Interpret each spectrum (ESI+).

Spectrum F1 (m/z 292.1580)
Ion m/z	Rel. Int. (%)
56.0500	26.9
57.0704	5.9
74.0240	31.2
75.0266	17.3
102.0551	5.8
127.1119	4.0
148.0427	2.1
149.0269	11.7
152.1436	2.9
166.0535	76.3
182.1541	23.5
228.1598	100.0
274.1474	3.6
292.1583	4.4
C13H26NO4S+; most likely C13H25NO4S as [M+H]+. No structure assigned. Class: Carboxylic acids and derivatives. Elutes at 224 s.
Peak assignments: m/z 56.0500 C3H6N+ | m/z 57.0704 C4H9+ | m/z 74.0240 C2H4NO2+ | m/z 75.0266 C3H7S+ | m/z 102.0551 C4H8NO2+ loss of C9H18O2S | m/z 127.1119 C8H15O+ loss of C5H11NO3S | m/z 149.0269 C5H9O3S+ loss of C8H17NO | m/z 166.0535 C5H12NO3S+ loss of C8H14O | m/z 182.1541 C11H20NO+ loss of C2H6O3S | m/z 228.1598 C12H22NO3+ loss of CH4OS | m/z 292.1583 precursor
Possible structures for C13H25NO4S [M+H]+ (probability): CCCCCCCC(=O)NC(CCS(C)=O)C(=O)O (in silico): 0.22 | none of these: 0.78

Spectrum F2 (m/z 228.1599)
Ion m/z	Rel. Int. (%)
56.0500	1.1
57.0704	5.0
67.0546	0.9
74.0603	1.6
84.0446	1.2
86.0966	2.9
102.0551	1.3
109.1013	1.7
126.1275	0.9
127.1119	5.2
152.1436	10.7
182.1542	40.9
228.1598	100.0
The ion is C12H22NO3+. Class: Carboxylic acids and derivatives. May be an in-source fragment of F1. Elutes at 225 s.
Peak assignments: m/z 57.0704 C4H9+ loss of C8H13NO3 | m/z 86.0966 C5H12N+ loss of C7H10O3 | m/z 109.1013 C8H13+ loss of C4H9NO3 | m/z 127.1119 C8H15O+ loss of C4H7NO2 | m/z 152.1436 C10H18N+ loss of C2H4O3 | m/z 182.1542 C11H20NO+ loss of CH2O2 | m/z 228.1598 precursor

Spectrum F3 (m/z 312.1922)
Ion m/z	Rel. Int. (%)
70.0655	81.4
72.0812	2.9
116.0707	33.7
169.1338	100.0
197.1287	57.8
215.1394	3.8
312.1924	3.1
The ion is C15H26N3O4+. Class: Carboxylic acids and derivatives. Elutes at 226 s.
Peak assignments: m/z 70.0655 C4H8N+ | m/z 116.0707 C5H10NO2+ loss of C10H16N2O2 | m/z 169.1338 C9H17N2O+ loss of C6H9NO3 | m/z 197.1287 C10H17N2O2+ loss of C5H9NO2 | m/z 312.1924 precursor

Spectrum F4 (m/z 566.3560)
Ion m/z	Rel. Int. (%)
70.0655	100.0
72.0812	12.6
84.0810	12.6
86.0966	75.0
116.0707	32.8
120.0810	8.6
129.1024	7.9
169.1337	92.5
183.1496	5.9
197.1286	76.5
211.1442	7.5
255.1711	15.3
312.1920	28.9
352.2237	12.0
C28H48N5O7+; most likely C28H47N5O7 as [M+H]+. No structure assigned. Elutes at 228 s.
Peak assignments: m/z 70.0655 C4H8N+ | m/z 72.0812 C4H10N+ | m/z 84.0810 C5H10N+ | m/z 86.0966 C5H12N+ | m/z 116.0707 C5H10NO2+ | m/z 120.0810 C8H10N+ | m/z 129.1024 C6H13N2O+ | m/z 169.1337 C9H17N2O+ | m/z 183.1496 C10H19N2O+ | m/z 197.1286 C10H17N2O2+ | m/z 211.1442 C11H19N2O2+ | m/z 255.1711 C13H23N2O3+ | m/z 312.1920 C15H26N3O4+ | m/z 352.2237 C18H30N3O4+

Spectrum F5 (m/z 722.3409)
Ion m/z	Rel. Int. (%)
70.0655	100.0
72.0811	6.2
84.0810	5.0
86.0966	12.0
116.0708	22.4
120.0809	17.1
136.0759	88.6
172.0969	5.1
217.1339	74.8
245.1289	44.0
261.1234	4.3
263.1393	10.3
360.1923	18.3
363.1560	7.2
C37H48N5O10+; most likely C37H47N5O10 as [M+H]+. No structure assigned. Elutes at 230 s.
Peak assignments: m/z 70.0655 C4H8N+ | m/z 72.0811 C4H10N+ | m/z 84.0810 C5H10N+ | m/z 86.0966 C5H12N+ | m/z 116.0708 C5H10NO2+ | m/z 120.0809 C8H10N+ | m/z 136.0759 C8H10NO+ | m/z 172.0969 C8H14NO3+ | m/z 217.1339 C13H17N2O+ | m/z 245.1289 C14H17N2O2+ | m/z 261.1234 C14H17N2O3+ | m/z 263.1393 C14H19N2O3+ | m/z 360.1923 C19H26N3O4+ | m/z 363.1560 C18H23N2O6+

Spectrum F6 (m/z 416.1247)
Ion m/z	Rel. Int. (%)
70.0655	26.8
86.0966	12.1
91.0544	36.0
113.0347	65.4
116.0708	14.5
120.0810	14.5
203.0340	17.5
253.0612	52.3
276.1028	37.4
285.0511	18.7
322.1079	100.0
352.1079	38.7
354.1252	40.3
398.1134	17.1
Ion formula probably C23H18N3O5+. Elutes at 231 s.
Peak assignments: m/z 70.0655 C4H8N+ | m/z 91.0544 C7H7+ | m/z 113.0347 C4H5N2O2+ | m/z 120.0810 C8H10N+ | m/z 203.0340 C11H7O4+ | m/z 253.0612 C14H9N2O3+ loss of C9H9NO2 | m/z 276.1028 C18H14NO2+ loss of C5H4N2O3 | m/z 285.0511 C14H9N2O5+ loss of C9H9N | m/z 322.1079 C19H16NO4+ loss of C4H2N2O | m/z 352.1079 C22H14N3O2+ loss of CH2O2 + H2O | m/z 354.1252 C22H16N3O2+ loss of CH2O3 | m/z 398.1134 C23H16N3O4+ loss of H2O

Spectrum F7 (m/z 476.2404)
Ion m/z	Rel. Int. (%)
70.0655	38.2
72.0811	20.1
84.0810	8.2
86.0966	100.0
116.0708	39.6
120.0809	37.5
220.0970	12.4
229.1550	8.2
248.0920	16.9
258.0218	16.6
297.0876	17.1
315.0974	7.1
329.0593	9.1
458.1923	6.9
C24H34N3O7+; most likely C24H33N3O7 as [M+H]+. No structure assigned. Class: Carboxylic acids and derivatives. Elutes at 231 s.
Peak assignments: m/z 70.0655 C4H8N+ | m/z 72.0811 C4H10N+ | m/z 84.0810 C5H10N+ | m/z 86.0966 C5H12N+ | m/z 116.0708 C5H10NO2+ | m/z 120.0809 C8H10N+ | m/z 220.0970 C12H14NO3+ | m/z 229.1550 C11H21N2O3+ | m/z 248.0920 C13H14NO4+ | m/z 315.0974 C16H15N2O5+ loss of C8H19NO2
Possible structures for C24H33N3O7 [M+H]+ (probability): CC(C)CC(NC(=O)C(Cc1ccccc1)NC(=O)CCC(=O)O)C(=O)N1CCCC1C(=O)O (in silico): 0.13 | CCC(C)C(NC(=O)C(Cc1ccccc1)NC(=O)CCC(=O)O)C(=O)N1CCCC1C(=O)O (in silico): 0.10 | none of these: 0.77

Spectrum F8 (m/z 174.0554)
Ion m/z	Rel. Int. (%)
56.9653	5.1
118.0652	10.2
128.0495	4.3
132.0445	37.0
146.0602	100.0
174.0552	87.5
The ion is C10H8NO2+. Class: Indoles and derivatives. Elutes at 233 s.
Peak assignments: m/z 118.0652 C8H8N+ loss of C2O2 | m/z 128.0495 C9H6N+ loss of CH2O2 | m/z 132.0445 C8H6NO+ loss of C2H2O | m/z 146.0602 C9H8NO+ loss of CO | m/z 174.0552 precursor
Possible structures (probability): (2-oxo-2,3-dihydro-1H-indol-3-yl)acetic acid, O=C(O)CC1C(O)=Nc2ccccc21 as [M+H-H2O]+: 0.25 | 1,8b-dihydrofuro[2,3-b]indol-2-one, O=C1CC2C(=Nc3ccccc32)O1 as [M+H]+: 0.04 | none of these: 0.71

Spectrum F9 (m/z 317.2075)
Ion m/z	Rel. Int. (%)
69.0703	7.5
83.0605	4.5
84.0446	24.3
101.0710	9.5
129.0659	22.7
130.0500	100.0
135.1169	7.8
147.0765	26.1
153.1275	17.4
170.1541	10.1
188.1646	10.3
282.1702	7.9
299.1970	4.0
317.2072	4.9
C15H29N2O5+; most likely C15H28N2O5 as [M+H]+. No structure assigned. Class: Carboxylic acids and derivatives. Elutes at 233 s.
Peak assignments: m/z 69.0703 C5H9+ | m/z 83.0605 C4H7N2+ | m/z 84.0446 C4H6NO+ | m/z 101.0710 C4H9N2O+ | m/z 129.0659 C5H9N2O2+ loss of C10H20O3 | m/z 130.0500 C5H8NO3+ loss of C10H21NO2 | m/z 135.1169 C10H15+ loss of C5H14N2O5 | m/z 147.0765 C5H11N2O3+ loss of C10H18O2 | m/z 153.1275 C10H17O+ loss of C5H12N2O4 | m/z 170.1541 C10H20NO+ loss of C5H9NO4 | m/z 188.1646 C10H22NO2+ loss of C5H7NO3 | m/z 282.1702 C15H24NO4+ loss of H2O + NH3 | m/z 299.1970 C15H27N2O4+ loss of H2O | m/z 317.2072 precursor
Possible structures for C15H28N2O5 [M+H]+ (probability): 3-hydroxydecanoyl glutamine, CCCCCCCC(O)CC(=O)NC(CCC(N)=O)C(=O)O (in silico): 0.12 | NC(=O)CCC(NC(=O)CCCCCCCCCO)C(=O)O (in silico): 0.03 | none of these: 0.85

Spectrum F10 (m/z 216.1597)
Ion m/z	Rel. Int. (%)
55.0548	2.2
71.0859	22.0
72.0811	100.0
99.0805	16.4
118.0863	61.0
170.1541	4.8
C11H22NO3+; most likely C11H21NO3 as [M+H]+. No structure assigned. Class: Carboxylic acids and derivatives. Elutes at 236 s.
Peak assignments: m/z 71.0859 C5H11+ loss of C6H11NO3 | m/z 72.0811 C4H10N+ loss of C7H12O3 | m/z 99.0805 C6H11O+ loss of C5H11NO2 | m/z 118.0863 C5H12NO2+ loss of C6H10O | m/z 170.1541 C10H20NO+ loss of CH2O2

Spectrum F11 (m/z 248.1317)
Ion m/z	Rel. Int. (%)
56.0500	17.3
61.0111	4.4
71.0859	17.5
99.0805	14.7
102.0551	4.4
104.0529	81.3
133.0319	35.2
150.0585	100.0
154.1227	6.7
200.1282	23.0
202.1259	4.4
[M+H]+, C11H21NO3S, CCCCCC(=O)NC(CCSC)C(=O)O, Met-C6:0 [level 2]. Elutes at 236 s.
Peak assignments: m/z 56.0500 C3H6N+ loss of C8H16O3S | m/z 61.0111 C2H5S+ loss of C9H17NO3 | m/z 71.0859 C5H11+ loss of C6H11NO3S | m/z 99.0805 C6H11O+ loss of C5H11NO2S | m/z 102.0551 C4H8NO2+ loss of C7H14OS | m/z 104.0529 C4H10NS+ loss of C7H12O3 | m/z 133.0319 C5H9O2S+ loss of C6H13NO | m/z 150.0585 C5H12NO2S+ loss of C6H10O | m/z 154.1227 C9H16NO+ loss of C2H6O2S | m/z 200.1282 C10H18NO3+ loss of CH4S | m/z 202.1259 C10H20NOS+ loss of CH2O2

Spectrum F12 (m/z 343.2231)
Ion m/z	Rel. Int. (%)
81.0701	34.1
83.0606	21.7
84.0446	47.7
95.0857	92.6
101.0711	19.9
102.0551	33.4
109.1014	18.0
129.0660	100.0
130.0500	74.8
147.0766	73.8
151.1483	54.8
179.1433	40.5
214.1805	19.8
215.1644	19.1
C17H31N2O5+; most likely C17H30N2O5 as [M+H]+. No structure assigned. Class: Carboxylic acids and derivatives. Elutes at 238 s.
Peak assignments: m/z 81.0701 C6H9+ | m/z 83.0606 C4H7N2+ | m/z 84.0446 C4H6NO+ | m/z 95.0857 C7H11+ | m/z 101.0711 C4H9N2O+ | m/z 102.0551 C4H8NO2+ | m/z 109.1014 C8H13+ | m/z 129.0660 C5H9N2O2+ | m/z 130.0500 C5H8NO3+ | m/z 147.0766 C5H11N2O3+ loss of C12H20O2 | m/z 151.1483 C11H19+ loss of C6H12N2O5 | m/z 179.1433 C12H19O+ loss of C5H12N2O4 | m/z 214.1805 C12H24NO2+ loss of C5H7NO3 | m/z 215.1644 C12H23O3+ loss of C5H8N2O2

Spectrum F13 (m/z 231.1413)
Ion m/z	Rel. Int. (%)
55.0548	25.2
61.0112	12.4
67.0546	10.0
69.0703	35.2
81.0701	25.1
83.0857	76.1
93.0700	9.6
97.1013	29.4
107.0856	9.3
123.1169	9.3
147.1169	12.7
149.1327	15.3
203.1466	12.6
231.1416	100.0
The ion is C12H23O2S+. Elutes at 240 s.
Peak assignments: m/z 55.0548 C4H7+ loss of C8H16O2S | m/z 61.0112 C2H5S+ loss of C10H18O2 | m/z 67.0546 C5H7+ loss of C7H16O2S | m/z 69.0703 C5H9+ loss of C7H14O2S | m/z 81.0701 C6H9+ loss of C6H14O2S | m/z 83.0857 C6H11+ loss of C6H12O2S | m/z 93.0700 C7H9+ loss of C5H14O2S | m/z 97.1013 C7H13+ loss of C5H10O2S | m/z 107.0856 C8H11+ loss of C4H12O2S | m/z 123.1169 C9H15+ loss of C3H8O2S | m/z 147.1169 C11H15+ loss of CH8O2S | m/z 149.1327 C11H17+ loss of CH6O2S | m/z 203.1466 C11H23OS+ loss of CO | m/z 231.1416 precursor

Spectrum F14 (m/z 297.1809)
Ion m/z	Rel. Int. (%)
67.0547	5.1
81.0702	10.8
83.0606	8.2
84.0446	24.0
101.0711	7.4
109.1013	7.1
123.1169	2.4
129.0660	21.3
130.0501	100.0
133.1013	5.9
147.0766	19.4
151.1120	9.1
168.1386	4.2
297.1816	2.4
C15H25N2O4+; most likely C15H24N2O4 as [M+H]+. No structure assigned. Class: Carboxylic acids and derivatives. Elutes at 240 s.
Peak assignments: m/z 67.0547 C5H7+ | m/z 81.0702 C6H9+ | m/z 83.0606 C4H7N2+ | m/z 84.0446 C4H6NO+ | m/z 101.0711 C4H9N2O+ loss of C11H16O3 | m/z 109.1013 C8H13+ loss of C7H12N2O4 | m/z 129.0660 C5H9N2O2+ loss of C10H16O2 | m/z 130.0501 C5H8NO3+ loss of C10H17NO | m/z 133.1013 C10H13+ loss of C5H12N2O4 | m/z 147.0766 C5H11N2O3+ loss of C10H14O | m/z 151.1120 C10H15O+ loss of C5H10N2O3 | m/z 168.1386 C10H18NO+ loss of C5H7NO3 | m/z 297.1816 precursor

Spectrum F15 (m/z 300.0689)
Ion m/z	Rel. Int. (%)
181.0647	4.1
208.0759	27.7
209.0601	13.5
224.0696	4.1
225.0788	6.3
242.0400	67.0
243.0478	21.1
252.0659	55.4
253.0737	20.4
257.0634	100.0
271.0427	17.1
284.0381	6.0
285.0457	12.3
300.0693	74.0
The ion is C16H14NO3S+. Elutes at 242 s.
Peak assignments: m/z 181.0647 C13H9O+ loss of C3H5NO2S | m/z 208.0759 C14H10NO+ loss of C2H4O2S | m/z 209.0601 C14H9O2+ loss of C2H5NOS | m/z 242.0400 C14H10O2S+• | m/z 243.0478 C14H11O2S+ loss of C2H3NO | m/z 252.0659 C15H10NO3+ loss of CH4S | m/z 253.0737 C15H11NO3+• | m/z 257.0634 C15H13O2S+ loss of HNCO | m/z 271.0427 C15H11O3S+ loss of CH3N | m/z 284.0381 C15H10NO3S+ loss of CH4 | m/z 285.0457 C15H11NO3S+• | m/z 300.0693 precursor

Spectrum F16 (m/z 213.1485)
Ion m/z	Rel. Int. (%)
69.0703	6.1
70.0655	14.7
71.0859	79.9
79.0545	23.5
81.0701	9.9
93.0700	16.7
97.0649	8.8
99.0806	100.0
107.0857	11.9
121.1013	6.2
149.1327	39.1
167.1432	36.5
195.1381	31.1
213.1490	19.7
Formula only (level 4): ion C12H21O3+; adduct uncertain. Elutes at 242 s.
Peak assignments: m/z 69.0703 C5H9+ loss of C7H12O3 | m/z 71.0859 C5H11+ loss of C7H10O3 | m/z 79.0545 C6H7+ loss of C6H14O3 | m/z 81.0701 C6H9+ loss of C6H12O3 | m/z 93.0700 C7H9+ loss of C5H12O3 | m/z 97.0649 C6H9O+ loss of C6H12O2 | m/z 99.0806 C6H11O+ loss of C6H10O2 | m/z 107.0857 C8H11+ loss of C4H10O3 | m/z 121.1013 C9H13+ loss of C3H8O3 | m/z 149.1327 C11H17+ loss of CH2O2 + H2O | m/z 167.1432 C11H19O+ loss of CH2O2 | m/z 195.1381 C12H19O2+ loss of H2O | m/z 213.1490 precursor

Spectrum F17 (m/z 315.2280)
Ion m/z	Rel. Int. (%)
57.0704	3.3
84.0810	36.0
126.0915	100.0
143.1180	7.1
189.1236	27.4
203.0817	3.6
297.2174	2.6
C16H31N2O4+; most likely C16H30N2O4 as [M+H]+. No structure assigned. Elutes at 245 s.
Peak assignments: m/z 84.0810 C5H10N+ | m/z 126.0915 C7H12NO+ loss of C9H19NO3 | m/z 143.1180 C7H15N2O+ loss of C9H16O3 | m/z 189.1236 C8H17N2O3+ loss of C8H14O
Possible structures for C16H30N2O4 [M+H]+ (probability): CCCCCCCC(=O)NC(CCCCNC(C)=O)C(=O)O (in silico): 0.20 | CCCCCCCC(=O)NCCCCC(NC(C)=O)C(=O)O (in silico): 0.04 | none of these: 0.76

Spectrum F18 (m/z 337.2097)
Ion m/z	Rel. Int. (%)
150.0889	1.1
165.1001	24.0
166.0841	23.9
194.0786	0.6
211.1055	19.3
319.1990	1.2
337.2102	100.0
C16H30N2NaO4+; most likely C16H30N2O4 as [M+Na]+. No structure assigned. Class: Carboxylic acids and derivatives. Elutes at 245 s.
Peak assignments: m/z 150.0889 C7H13NNaO+ loss of C9H17NO3 | m/z 165.1001 C7H14N2NaO+ loss of C9H16O3 | m/z 166.0841 C7H13NNaO2+ loss of C9H17NO2 | m/z 211.1055 C8H16N2NaO3+ loss of C8H14O | m/z 319.1990 C16H28N2NaO3+ loss of H2O | m/z 337.2102 precursor
Possible structures for C16H30N2O4 [M+Na]+ (probability): CCCCCCCC(=O)NC(CCCCNC(C)=O)C(=O)O (in silico): 0.21 | none of these: 0.79

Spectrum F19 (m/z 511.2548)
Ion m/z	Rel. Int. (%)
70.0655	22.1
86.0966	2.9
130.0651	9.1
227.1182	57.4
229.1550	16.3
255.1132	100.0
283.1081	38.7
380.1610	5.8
C27H35N4O6+; most likely C27H34N4O6 as [M+H]+. No structure assigned. Elutes at 246 s.
Peak assignments: m/z 70.0655 C4H8N+ | m/z 130.0651 C9H8N+ | m/z 227.1182 C14H15N2O+ | m/z 229.1550 C11H21N2O3+ | m/z 255.1132 C15H15N2O2+ | m/z 283.1081 C16H15N2O3+ | m/z 380.1610 C21H22N3O4+ loss of C6H13NO2

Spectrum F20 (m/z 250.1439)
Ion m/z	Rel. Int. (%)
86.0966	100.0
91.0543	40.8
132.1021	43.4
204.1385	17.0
The ion is C14H20NO3+. Class: Carboxylic acids and derivatives. Elutes at 247 s.
Peak assignments: m/z 86.0966 C5H12N+ loss of C9H8O3 | m/z 91.0543 C7H7+ loss of C7H13NO3 | m/z 132.1021 C6H14NO2+ loss of C8H6O | m/z 204.1385 C13H18NO+ loss of CH2O2

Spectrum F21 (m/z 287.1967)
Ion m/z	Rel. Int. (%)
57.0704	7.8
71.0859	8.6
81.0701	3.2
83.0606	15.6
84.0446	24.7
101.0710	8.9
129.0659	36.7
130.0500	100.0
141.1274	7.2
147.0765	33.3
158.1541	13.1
C14H27N2O4+; most likely C14H26N2O4 as [M+H]+. No structure assigned. Class: Carboxylic acids and derivatives. Elutes at 247 s.
Peak assignments: m/z 57.0704 C4H9+ | m/z 71.0859 C5H11+ | m/z 83.0606 C4H7N2+ | m/z 84.0446 C4H6NO+ | m/z 101.0710 C4H9N2O+ loss of C10H18O3 | m/z 129.0659 C5H9N2O2+ loss of C9H18O2 | m/z 130.0500 C5H8NO3+ loss of C9H19NO | m/z 141.1274 C9H17O+ loss of C5H10N2O3 | m/z 147.0765 C5H11N2O3+ loss of C9H16O | m/z 158.1541 C9H20NO+ loss of C5H7NO3

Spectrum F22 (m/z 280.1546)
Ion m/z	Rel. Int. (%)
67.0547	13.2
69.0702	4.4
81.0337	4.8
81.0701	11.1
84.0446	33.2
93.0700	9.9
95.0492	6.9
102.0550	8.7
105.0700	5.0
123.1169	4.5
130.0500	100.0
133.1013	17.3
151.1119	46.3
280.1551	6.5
The ion is C15H22NO4+. Class: Carboxylic acids and derivatives. Elutes at 248 s.
Peak assignments: m/z 67.0547 C5H7+ | m/z 69.0702 C5H9+ | m/z 81.0337 C5H5O+ loss of C10H17NO3 | m/z 81.0701 C6H9+ loss of C9H13NO4 | m/z 84.0446 C4H6NO+ loss of C11H16O3 | m/z 93.0700 C7H9+ loss of C8H13NO4 | m/z 95.0492 C6H7O+ loss of C9H15NO3 | m/z 102.0550 C4H8NO2+ loss of C11H14O2 | m/z 105.0700 C8H9+ loss of C7H13NO4 | m/z 123.1169 C9H15+ loss of C6H7NO4 | m/z 130.0500 C5H8NO3+ loss of C10H14O | m/z 133.1013 C10H13+ loss of C5H9NO4 | m/z 151.1119 C10H15O+ loss of C5H7NO3 | m/z 280.1551 precursor

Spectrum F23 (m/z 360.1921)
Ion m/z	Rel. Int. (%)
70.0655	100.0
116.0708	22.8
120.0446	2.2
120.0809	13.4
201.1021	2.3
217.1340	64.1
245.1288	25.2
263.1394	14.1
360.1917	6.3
The ion is C19H26N3O4+. Class: Polypeptides. Elutes at 250 s.
Peak assignments: m/z 70.0655 C4H8N+ | m/z 116.0708 C5H10NO2+ | m/z 120.0809 C8H10N+ | m/z 217.1340 C13H17N2O+ loss of C6H9NO3 | m/z 245.1288 C14H17N2O2+ loss of C5H9NO2 | m/z 263.1394 C14H19N2O3+ loss of C5H7NO | m/z 360.1917 precursor

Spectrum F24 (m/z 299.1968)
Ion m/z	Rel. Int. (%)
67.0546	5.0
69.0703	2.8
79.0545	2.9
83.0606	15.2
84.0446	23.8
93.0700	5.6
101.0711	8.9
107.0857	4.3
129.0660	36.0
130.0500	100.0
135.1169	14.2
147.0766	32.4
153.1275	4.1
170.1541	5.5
The ion is C15H27N2O4+. Class: Carboxylic acids and derivatives. Elutes at 250 s.
Peak assignments: m/z 67.0546 C5H7+ | m/z 83.0606 C4H7N2+ | m/z 84.0446 C4H6NO+ | m/z 93.0700 C7H9+ | m/z 101.0711 C4H9N2O+ loss of C11H18O3 | m/z 107.0857 C8H11+ loss of C7H16N2O4 | m/z 129.0660 C5H9N2O2+ loss of C10H18O2 | m/z 130.0500 C5H8NO3+ loss of C10H19NO | m/z 135.1169 C10H15+ loss of C5H12N2O4 | m/z 147.0766 C5H11N2O3+ loss of C10H16O | m/z 153.1275 C10H17O+ loss of C5H10N2O3 | m/z 170.1541 C10H20NO+ loss of C5H7NO3

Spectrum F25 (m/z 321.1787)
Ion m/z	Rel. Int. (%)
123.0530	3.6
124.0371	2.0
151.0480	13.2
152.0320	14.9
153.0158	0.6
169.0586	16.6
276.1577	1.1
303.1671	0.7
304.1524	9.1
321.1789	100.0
C15H26N2NaO4+; most likely C15H26N2O4 as [M+Na]+. No structure assigned. Class: Carboxylic acids and derivatives. Elutes at 250 s.
Peak assignments: m/z 123.0530 C4H8N2NaO+ loss of C11H18O3 | m/z 124.0371 C4H7NNaO2+ loss of C11H19NO2 | m/z 151.0480 C5H8N2NaO2+ loss of C10H18O2 | m/z 152.0320 C5H7NNaO3+ loss of C10H19NO | m/z 169.0586 C5H10N2NaO3+ loss of C10H16O | m/z 276.1577 C14H23NNaO3+ loss of CH3NO | m/z 304.1524 C15H23NNaO4+ loss of NH3 | m/z 321.1789 precursor

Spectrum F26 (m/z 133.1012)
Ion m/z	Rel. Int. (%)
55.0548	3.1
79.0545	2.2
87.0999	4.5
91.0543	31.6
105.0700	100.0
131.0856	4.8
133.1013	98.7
The ion is C10H13+. Elutes at 254 s.
Peak assignments: m/z 91.0543 C7H7+ loss of C3H6 | m/z 105.0700 C8H9+ loss of C2H4 | m/z 133.1013 precursor

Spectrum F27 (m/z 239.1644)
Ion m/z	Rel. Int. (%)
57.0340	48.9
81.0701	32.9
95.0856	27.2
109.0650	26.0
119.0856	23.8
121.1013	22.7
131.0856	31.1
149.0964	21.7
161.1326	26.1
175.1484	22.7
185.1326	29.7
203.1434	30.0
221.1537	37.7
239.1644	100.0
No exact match. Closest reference: 1-methyl-4-(6-methylhept-5-en-2-yl)-2,3-dioxabicyclo[2.2.2]oct-5-ene, CC(C)=CCCC(C)C12C=CC(C)(CC1)OO2 ([M+H]+ 237.1849), shifted by +1.9793 (+O -CH2). That gives C14H22O3 ([M+H]+). The link is tentative. Elutes at 255 s.
Peak assignments: m/z 57.0340 C3H5O+ loss of C11H18O2 | m/z 81.0701 C6H9+ loss of C8H14O3 | m/z 95.0856 C7H11+ loss of C7H12O3 | m/z 109.0650 C7H9O+ loss of C7H14O2 | m/z 119.0856 C9H11+ loss of C5H12O3 | m/z 121.1013 C9H13+ loss of C5H10O3 | m/z 131.0856 C10H11+ loss of C4H12O3 | m/z 149.0964 C10H13O+ loss of C4H10O2 | m/z 161.1326 C12H17+ loss of C2H6O3 | m/z 175.1484 C13H19+ loss of CH2O2 + H2O | m/z 203.1434 C14H19O+ loss of 2 H2O | m/z 221.1537 C14H21O2+ loss of H2O | m/z 239.1644 precursor

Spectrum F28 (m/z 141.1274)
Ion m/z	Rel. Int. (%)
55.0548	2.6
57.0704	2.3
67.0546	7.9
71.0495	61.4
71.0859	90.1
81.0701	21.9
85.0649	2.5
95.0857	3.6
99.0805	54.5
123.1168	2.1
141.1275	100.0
The ion is C9H17O+. May be an in-source fragment. Elutes at 255 s.
Peak assignments: m/z 67.0546 C5H7+ loss of C4H10O | m/z 71.0495 C4H7O+ loss of C5H10 | m/z 71.0859 C5H11+ loss of C4H6O | m/z 81.0701 C6H9+ loss of C3H8O | m/z 95.0857 C7H11+ loss of C2H6O | m/z 99.0805 C6H11O+ loss of C3H6 | m/z 141.1275 precursor

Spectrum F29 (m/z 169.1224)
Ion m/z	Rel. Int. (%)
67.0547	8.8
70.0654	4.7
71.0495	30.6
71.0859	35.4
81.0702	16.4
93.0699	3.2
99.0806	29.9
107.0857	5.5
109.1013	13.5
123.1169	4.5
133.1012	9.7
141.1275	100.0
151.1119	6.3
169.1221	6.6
The ion is C10H17O2+. Elutes at 255 s.
Peak assignments: m/z 67.0547 C5H7+ loss of C5H10O2 | m/z 71.0495 C4H7O+ loss of C6H10O | m/z 71.0859 C5H11+ loss of C5H6O2 | m/z 81.0702 C6H9+ loss of C4H8O2 | m/z 99.0806 C6H11O+ loss of C4H6O | m/z 107.0857 C8H11+ loss of C2H6O2 | m/z 109.1013 C8H13+ loss of C2H4O2 | m/z 123.1169 C9H15+ loss of CH2O2 | m/z 133.1012 C10H13+ loss of 2 H2O | m/z 141.1275 C9H17O+ loss of CO | m/z 151.1119 C10H15O+ loss of H2O | m/z 169.1221 precursor

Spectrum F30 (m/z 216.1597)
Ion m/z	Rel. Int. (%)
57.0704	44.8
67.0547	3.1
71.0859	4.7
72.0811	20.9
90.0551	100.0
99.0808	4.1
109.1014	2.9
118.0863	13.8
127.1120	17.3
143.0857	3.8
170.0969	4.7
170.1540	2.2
C11H22NO3+; most likely C11H21NO3 as [M+H]+. No structure assigned. Class: Carboxylic acids and derivatives. Elutes at 258 s.
Peak assignments: m/z 57.0704 C4H9+ loss of C7H13NO3 | m/z 71.0859 C5H11+ loss of C6H11NO3 | m/z 72.0811 C4H10N+ loss of C7H12O3 | m/z 90.0551 C3H8NO2+ loss of C8H14O | m/z 99.0808 C6H11O+ loss of C5H11NO2 | m/z 118.0863 C5H12NO2+ loss of C6H10O | m/z 127.1120 C8H15O+ loss of C3H7NO2
Possible structures for C11H21NO3 [M+H]+ (probability): Ala-C8:0, CCCCCCCC(=O)NC(C)C(=O)O: 0.30 | none of these: 0.70

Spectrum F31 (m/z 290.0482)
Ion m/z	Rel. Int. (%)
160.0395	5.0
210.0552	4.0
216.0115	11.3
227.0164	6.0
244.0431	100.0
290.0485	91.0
C14H12NO4S+; most likely C14H11NO4S as [M+H]+. No structure assigned. Elutes at 258 s.
Peak assignments: m/z 160.0395 C9H6NO2+ loss of C5H6O2S | m/z 210.0552 C13H8NO2+ loss of CH4O2S | m/z 216.0115 C11H6NO2S+ loss of C3H6O2 | m/z 227.0164 C13H7O2S+ loss of CH5NO2 | m/z 244.0431 C13H10NO2S+ loss of CH2O2 | m/z 290.0485 precursor

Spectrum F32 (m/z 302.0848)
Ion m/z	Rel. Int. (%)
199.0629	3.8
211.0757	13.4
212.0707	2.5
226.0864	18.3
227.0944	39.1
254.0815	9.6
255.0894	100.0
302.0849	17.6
Level 4: C16H15NO3S | [M+H]+. Elutes at 258 s.
Peak assignments: m/z 211.0757 C14H11O2+ loss of C2H5NOS | m/z 226.0864 C14H12NO2+ loss of C2H4OS | m/z 227.0944 C14H13NO2+• | m/z 254.0815 C15H12NO3+ loss of CH4S | m/z 255.0894 C15H13NO3+• | m/z 302.0849 precursor

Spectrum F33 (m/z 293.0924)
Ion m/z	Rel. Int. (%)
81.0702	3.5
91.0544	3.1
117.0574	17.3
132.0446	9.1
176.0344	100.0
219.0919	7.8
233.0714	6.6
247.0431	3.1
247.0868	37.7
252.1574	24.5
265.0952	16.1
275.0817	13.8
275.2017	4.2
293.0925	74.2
C17H13N2O3+; most likely C17H12N2O3 as [M+H]+. No structure assigned. Elutes at 259 s.
Peak assignments: m/z 117.0574 C8H7N+• | m/z 132.0446 C8H6NO+ loss of C9H7NO2 | m/z 176.0344 C9H6NO3+ loss of C8H7N | m/z 219.0919 C15H11N2+ loss of C2H2O3 | m/z 233.0714 C15H9N2O+ loss of C2H4O2 | m/z 247.0868 C16H11N2O+ loss of CH2O2 | m/z 275.0817 C17H11N2O2+ loss of H2O | m/z 293.0925 precursor

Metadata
Source given for the study: Bacteria
Instrument: Q Exactive
Strain: JB182
Project: Cheese culture extracts 20190516
MassIVE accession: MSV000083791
